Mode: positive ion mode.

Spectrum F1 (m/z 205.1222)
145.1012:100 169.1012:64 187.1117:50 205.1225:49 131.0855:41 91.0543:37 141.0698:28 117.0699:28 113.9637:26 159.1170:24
Peaks explained: 187.1117 C13H15O+, 169.1012 C13H13+, 145.1012 C11H13+. Ion formula C13H17O2+; adduct and structure open. It comes off at 230 s.

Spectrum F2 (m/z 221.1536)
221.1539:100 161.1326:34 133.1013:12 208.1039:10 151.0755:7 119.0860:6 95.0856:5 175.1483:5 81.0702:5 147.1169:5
Ion formula C14H21O2+; adduct and structure open. It comes off at 230 s.

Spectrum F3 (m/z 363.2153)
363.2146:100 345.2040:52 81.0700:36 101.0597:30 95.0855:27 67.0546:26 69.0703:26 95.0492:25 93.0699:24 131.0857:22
Main product ions: 345.2040 C21H29O4+, 81.0700 C6H9+. Ion formula C21H31O5+; adduct and structure open. It comes off at 230 s.

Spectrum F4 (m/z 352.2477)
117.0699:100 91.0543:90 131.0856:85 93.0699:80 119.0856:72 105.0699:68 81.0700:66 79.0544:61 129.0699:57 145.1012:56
Likely formula C20H30O4 ([M+NH4]+, ion C20H34NO4+). It comes off at 231 s.

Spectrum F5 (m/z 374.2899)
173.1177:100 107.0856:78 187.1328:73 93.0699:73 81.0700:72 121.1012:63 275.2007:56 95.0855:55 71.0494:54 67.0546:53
Fragment formulas: 187.1328 C10H19O3+, 173.1177 C9H17O3+, 107.0856 C8H11+. Likely formula C20H36O5 ([M+NH4]+, ion C20H40NO5+). It comes off at 232 s.

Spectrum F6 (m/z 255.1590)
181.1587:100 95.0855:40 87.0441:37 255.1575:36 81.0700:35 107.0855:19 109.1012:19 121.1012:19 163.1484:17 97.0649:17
Fragment formulas: 181.1587 C12H21O+, 95.0855 C7H11+. Ion formula C14H23O4+; adduct and structure open. It comes off at 230 s.

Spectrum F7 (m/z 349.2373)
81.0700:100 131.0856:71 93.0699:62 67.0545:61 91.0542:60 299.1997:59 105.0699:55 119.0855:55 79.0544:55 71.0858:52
Ion formula C21H33O4+; adduct and structure open. It comes off at 229 s.

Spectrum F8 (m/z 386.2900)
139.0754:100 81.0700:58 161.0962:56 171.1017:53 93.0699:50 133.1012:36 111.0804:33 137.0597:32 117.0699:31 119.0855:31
Fragments: 171.1017 C9H15O3+, 161.0962 C11H13O+, 139.0754 C8H11O2+, 133.1012 C10H13+, 93.0699 C7H9+, 81.0700 C6H9+. Likely formula C21H36O5 ([M+NH4]+, ion C21H40NO5+). It comes off at 228 s.

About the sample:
Source given for the study: environmental samples
Mass spectrometer: Q Exactive
Preparation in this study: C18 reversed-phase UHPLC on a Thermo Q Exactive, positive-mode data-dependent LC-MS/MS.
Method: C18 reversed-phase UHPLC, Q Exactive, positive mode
Dataset: EMP 500 Metabolomics
Repository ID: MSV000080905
